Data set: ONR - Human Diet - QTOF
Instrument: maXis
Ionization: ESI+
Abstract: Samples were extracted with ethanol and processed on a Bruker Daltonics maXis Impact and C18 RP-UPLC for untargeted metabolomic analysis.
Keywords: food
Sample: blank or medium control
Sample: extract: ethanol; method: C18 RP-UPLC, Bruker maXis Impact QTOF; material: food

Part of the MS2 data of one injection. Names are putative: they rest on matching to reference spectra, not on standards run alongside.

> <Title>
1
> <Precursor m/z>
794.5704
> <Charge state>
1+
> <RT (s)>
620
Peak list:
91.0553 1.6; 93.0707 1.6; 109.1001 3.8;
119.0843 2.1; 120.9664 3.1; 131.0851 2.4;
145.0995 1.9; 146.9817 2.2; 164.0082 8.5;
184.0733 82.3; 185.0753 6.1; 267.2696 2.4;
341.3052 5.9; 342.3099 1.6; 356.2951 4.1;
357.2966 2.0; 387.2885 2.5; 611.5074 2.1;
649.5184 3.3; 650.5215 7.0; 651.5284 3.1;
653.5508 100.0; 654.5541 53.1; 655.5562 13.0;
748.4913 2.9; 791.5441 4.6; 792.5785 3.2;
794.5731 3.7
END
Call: Ion formula C45H81NO8P+; adduct and structure open. Likely class: Glycerophospholipids. Confidence 1.00.
Assigned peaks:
  794.5731 C45H81NO8P+ (precursor)
  653.5508 C43H73O4+
  356.2951 C24H38NO+
  341.3052 C21H41O3+

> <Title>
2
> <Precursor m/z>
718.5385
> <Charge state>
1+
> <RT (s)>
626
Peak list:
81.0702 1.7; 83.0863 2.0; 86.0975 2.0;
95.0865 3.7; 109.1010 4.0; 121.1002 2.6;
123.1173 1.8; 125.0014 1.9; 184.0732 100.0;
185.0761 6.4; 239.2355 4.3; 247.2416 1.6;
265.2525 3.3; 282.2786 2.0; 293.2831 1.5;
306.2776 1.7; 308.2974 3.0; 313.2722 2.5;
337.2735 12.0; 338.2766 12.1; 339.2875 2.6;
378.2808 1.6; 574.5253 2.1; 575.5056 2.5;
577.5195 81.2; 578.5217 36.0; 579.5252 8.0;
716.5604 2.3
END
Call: Ion formula C39H77NO8P+; adduct and structure open. Confidence 1.00.
Assigned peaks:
  577.5195 C37H69O4+
  337.2735 C21H37O3+

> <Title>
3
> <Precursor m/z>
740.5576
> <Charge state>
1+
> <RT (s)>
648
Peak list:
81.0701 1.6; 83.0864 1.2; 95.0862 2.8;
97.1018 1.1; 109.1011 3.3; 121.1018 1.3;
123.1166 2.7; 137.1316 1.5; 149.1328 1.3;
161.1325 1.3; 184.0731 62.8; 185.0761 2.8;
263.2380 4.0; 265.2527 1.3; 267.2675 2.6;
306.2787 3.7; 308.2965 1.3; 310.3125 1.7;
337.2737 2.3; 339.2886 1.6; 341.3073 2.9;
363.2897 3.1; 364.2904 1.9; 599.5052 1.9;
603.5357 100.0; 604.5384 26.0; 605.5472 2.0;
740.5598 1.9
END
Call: Level 3: PC O-34:4 | C42H78NO7P | [M+H]+. Sum composition; the individual chains are not resolved.
Assigned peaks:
  740.5598 C42H79NO7P+ (precursor)
  603.5357 C39H71O4+
  263.2380 C18H31O+

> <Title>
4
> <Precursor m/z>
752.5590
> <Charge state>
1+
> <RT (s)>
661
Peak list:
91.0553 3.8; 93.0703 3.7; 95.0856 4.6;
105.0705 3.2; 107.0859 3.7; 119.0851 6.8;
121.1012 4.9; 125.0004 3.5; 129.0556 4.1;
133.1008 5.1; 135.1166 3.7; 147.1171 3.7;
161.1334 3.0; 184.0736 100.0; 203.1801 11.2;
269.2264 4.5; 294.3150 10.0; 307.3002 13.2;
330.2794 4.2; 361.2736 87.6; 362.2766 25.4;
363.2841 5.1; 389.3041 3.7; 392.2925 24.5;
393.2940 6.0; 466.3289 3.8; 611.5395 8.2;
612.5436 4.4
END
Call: Ion formula C43H79NO7P+; adduct and structure open. Confidence 0.99.
Assigned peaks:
  611.5395 C41H71O3+
  392.2925 C20H43NO4P+
  361.2736 C23H37O3+
  330.2794 C22H36NO+
  307.3002 C21H39O+
  294.3150 C20H40N+
  269.2264 C20H29+
  203.1801 C15H23+
  133.1008 C10H13+
  129.0556 C6H9O3+
  121.1012 C9H13+
  119.0851 C9H11+
  95.0856 C7H11+

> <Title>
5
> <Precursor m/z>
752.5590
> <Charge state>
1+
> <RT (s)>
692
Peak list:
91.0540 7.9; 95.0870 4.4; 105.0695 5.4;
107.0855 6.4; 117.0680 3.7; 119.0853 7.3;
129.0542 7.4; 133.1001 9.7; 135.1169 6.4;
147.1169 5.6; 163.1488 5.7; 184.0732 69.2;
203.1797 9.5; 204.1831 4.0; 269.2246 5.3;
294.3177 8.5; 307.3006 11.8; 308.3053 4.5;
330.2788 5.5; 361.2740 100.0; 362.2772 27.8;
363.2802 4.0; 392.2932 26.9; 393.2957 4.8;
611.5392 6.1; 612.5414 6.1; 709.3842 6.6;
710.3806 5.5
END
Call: Ion formula C43H79NO7P+; adduct and structure open. Confidence 1.00.
Assigned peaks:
  611.5392 C41H71O3+
  392.2932 C20H43NO4P+
  361.2740 C23H37O3+
  330.2788 C22H36NO+
  307.3006 C21H39O+
  203.1797 C15H23+
  163.1488 C12H19+
  147.1169 C11H15+
  135.1169 C10H15+
  129.0542 C6H9O3+
  119.0853 C9H11+
  107.0855 C8H11+
  105.0695 C8H9+
  91.0540 C7H7+

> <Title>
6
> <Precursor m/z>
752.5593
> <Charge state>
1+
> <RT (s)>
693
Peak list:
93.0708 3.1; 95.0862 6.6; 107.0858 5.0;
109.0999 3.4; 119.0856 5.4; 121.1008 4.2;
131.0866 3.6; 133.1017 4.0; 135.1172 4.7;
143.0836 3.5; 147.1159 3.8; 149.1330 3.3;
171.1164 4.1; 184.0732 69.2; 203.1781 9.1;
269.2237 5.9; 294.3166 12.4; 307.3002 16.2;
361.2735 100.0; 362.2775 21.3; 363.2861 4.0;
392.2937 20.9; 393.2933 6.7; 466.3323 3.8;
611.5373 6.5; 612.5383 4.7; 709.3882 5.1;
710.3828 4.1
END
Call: Ion formula C43H79NO7P+; adduct and structure open. Confidence 1.00.
Assigned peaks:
  361.2735 C23H37O3+
  307.3002 C21H39O+
  294.3166 C20H40N+
  171.1164 C13H15+
  135.1172 C10H15+
  133.1017 C10H13+
  121.1008 C9H13+
  119.0856 C9H11+
  107.0858 C8H11+
  95.0862 C7H11+

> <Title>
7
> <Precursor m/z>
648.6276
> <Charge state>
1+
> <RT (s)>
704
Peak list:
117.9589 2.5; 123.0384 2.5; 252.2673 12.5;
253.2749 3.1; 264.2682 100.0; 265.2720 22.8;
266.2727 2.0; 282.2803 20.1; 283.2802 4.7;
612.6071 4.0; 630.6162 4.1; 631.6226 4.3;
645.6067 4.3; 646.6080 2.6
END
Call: Cer 18:1;O2/24:1, C42H81NO3, [M+H]+; ceramide by its class-specific fragments.
Assigned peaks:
  282.2803 C18H36NO+
  264.2682 C18H34N+

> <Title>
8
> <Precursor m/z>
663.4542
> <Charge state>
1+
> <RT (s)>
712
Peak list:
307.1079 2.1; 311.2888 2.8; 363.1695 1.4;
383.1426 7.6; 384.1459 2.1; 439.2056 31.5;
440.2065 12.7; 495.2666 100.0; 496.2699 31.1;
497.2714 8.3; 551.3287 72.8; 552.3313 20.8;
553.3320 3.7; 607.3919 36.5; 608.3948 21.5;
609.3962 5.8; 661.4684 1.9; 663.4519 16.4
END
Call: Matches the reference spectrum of Tris(2,4-di-tert-butylphenyl)phosphate. Formula C42H63O4P, ion [M+H]+, structure CC(C)(C)c1ccc(OP(=O)(Oc2ccc(C(C)(C)C)cc2C(C)(C)C)Oc2ccc(C(C)(C)C)cc2C(C)(C)C)c(C(C)(C)C)c1.
Assigned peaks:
  663.4519 C42H64O4P+ (precursor)
  607.3919 C38H56O4P+ (C4H8 lost)
  551.3287 C34H48O4P+
  495.2666 C30H40O4P+

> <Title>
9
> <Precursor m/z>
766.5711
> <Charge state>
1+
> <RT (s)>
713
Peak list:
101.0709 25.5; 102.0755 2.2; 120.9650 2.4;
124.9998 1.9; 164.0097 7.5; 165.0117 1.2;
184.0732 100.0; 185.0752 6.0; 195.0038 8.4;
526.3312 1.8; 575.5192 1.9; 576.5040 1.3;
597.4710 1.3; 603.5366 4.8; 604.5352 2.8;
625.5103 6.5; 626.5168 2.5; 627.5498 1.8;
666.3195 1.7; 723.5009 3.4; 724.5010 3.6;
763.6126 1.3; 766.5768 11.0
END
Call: ether phosphatidylcholine; PC O-36:5; C44H80NO7P; [M+H]+. Only the total of carbons and double bonds is known.
Assigned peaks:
  766.5768 C44H81NO7P+ (precursor)
  603.5366 C39H71O4+

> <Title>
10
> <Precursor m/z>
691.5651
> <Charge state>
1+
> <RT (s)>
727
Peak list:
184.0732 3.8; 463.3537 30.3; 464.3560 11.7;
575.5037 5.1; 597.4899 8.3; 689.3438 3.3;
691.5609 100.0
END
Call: C44H76NaO4+; most likely C44H76O4 as [M+Na]+. No structure assigned. Likely class: Prenol lipids. Confidence 0.94.
Assigned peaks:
  691.5609 C44H76NaO4+ (precursor)
  597.4899 C39H65O4+ (C5H11Na lost)
  575.5037 C37H67O4+
  463.3537 C30H48NaO2+
Structure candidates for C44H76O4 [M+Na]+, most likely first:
  CCCCCCCCCCCCCC(=O)OC1CCC2(C)C(CCC3(C)C2CC=C2C4CC(C)(C)CCC4(CO)C(O)CC23C)C1(C)C, p=0.13
  C=C(C)C1CCC2(CO)C(O)CC3(C)C(CCC4C5(C)CCC(OC(=O)CCCCCCCCCCCCC)C(C)(C)C5CCC43C)C12, p=0.06
  not listed, p=0.81

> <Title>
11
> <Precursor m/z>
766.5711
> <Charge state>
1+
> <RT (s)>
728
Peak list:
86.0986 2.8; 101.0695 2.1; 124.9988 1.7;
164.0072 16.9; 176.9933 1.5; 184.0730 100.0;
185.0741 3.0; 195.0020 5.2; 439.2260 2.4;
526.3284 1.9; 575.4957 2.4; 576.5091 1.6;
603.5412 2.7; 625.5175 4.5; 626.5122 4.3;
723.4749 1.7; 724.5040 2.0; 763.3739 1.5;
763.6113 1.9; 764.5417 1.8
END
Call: ether phosphatidylcholine; PC O-36:5; C44H80NO7P; [M+H]+.
Assigned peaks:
  626.5122 C33H73NO7P+

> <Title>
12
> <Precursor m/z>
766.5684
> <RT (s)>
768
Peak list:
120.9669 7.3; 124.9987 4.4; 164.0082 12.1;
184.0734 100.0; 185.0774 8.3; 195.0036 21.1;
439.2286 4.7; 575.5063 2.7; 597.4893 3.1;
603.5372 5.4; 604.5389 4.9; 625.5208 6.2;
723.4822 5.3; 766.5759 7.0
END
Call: Unassigned.

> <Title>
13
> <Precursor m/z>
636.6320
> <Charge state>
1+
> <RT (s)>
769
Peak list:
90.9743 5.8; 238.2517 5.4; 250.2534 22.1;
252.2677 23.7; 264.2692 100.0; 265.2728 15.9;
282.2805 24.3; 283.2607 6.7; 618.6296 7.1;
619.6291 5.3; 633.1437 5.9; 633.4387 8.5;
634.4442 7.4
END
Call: ceramide; Cer 18:1;O2/23:0; C41H81NO3; [M+H]+. Double-bond positions are not determined.
Assigned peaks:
  264.2692 C18H34N+
  252.2677 C17H34N+
  250.2534 C17H32N+

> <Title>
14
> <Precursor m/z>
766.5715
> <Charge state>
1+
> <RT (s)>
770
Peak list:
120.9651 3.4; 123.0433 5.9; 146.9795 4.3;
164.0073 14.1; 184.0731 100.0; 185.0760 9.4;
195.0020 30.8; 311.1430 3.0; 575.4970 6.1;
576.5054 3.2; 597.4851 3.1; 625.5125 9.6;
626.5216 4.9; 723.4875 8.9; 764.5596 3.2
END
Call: Ion formula C44H81NO7P+; adduct and structure open. Confidence 0.99.
Assigned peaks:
  123.0433 C7H7O2+

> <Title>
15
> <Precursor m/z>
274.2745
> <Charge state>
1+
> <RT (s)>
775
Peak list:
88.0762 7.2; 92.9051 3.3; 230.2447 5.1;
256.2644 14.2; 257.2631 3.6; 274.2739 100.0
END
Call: C16H36NO2+; most likely C16H35NO2 as [M+H]+. No structure assigned. Confidence 0.91.
Assigned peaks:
  274.2739 C16H36NO2+ (precursor)
  256.2644 C16H34NO+ (H2O lost)
  88.0762 C4H10NO+
Structure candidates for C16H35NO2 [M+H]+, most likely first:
  Lauryldiethanolamine, CCCCCCCCCCCCN(CCO)CCO, p=0.44
  not listed, p=0.56

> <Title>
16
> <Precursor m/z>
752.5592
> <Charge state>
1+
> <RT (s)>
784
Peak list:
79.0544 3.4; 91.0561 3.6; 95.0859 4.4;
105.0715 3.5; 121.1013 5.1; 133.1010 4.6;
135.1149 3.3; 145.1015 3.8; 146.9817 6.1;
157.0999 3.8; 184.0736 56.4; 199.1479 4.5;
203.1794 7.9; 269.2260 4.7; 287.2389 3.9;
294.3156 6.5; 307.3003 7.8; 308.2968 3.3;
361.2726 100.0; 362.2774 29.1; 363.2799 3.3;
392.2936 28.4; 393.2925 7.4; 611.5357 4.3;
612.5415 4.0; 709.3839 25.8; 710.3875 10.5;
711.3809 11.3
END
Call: Ion formula C43H79NO7P+; adduct and structure open. Likely class: Glycerophospholipids. Confidence 1.00.
Assigned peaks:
  361.2726 C23H37O3+
  307.3003 C21H39O+
  294.3156 C20H40N+
  269.2260 C20H29+
  203.1794 C15H23+
  199.1479 C15H19+
  133.1010 C10H13+
  121.1013 C9H13+
  95.0859 C7H11+

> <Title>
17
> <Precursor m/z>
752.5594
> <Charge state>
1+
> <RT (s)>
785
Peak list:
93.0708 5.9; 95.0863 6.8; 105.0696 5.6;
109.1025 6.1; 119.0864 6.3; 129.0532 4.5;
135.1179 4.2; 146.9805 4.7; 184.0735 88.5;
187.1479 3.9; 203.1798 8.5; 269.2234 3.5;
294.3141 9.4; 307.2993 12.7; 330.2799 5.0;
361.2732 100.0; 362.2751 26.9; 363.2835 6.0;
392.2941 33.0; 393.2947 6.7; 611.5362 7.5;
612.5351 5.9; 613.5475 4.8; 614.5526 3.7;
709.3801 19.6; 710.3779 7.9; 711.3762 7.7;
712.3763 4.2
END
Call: Ion formula C43H79NO7P+; adduct and structure open. Confidence 0.99.
Assigned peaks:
  612.5351 C40H70NO3+
  361.2732 C23H37O3+
  330.2799 C22H36NO+
  307.2993 C21H39O+
  203.1798 C15H23+
  119.0864 C9H11+
  105.0696 C8H9+
  95.0863 C7H11+
  93.0708 C7H9+

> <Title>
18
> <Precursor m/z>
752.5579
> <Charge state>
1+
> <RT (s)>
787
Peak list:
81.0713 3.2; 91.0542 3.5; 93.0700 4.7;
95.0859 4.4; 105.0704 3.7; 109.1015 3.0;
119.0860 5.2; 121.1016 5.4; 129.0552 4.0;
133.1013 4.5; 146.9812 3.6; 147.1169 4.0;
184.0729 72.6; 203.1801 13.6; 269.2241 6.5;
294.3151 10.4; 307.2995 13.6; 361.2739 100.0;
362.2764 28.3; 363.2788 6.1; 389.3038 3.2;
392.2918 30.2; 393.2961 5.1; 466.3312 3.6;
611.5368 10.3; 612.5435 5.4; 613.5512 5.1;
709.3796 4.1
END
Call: Ion formula C43H79NO7P+; adduct and structure open. Confidence 1.00.
Assigned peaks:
  392.2918 C20H43NO4P+
  361.2739 C23H37O3+
  307.2995 C21H39O+
  294.3151 C20H40N+
  203.1801 C15H23+
  147.1169 C11H15+
  133.1013 C10H13+
  121.1016 C9H13+
  119.0860 C9H11+
  95.0859 C7H11+
  93.0700 C7H9+
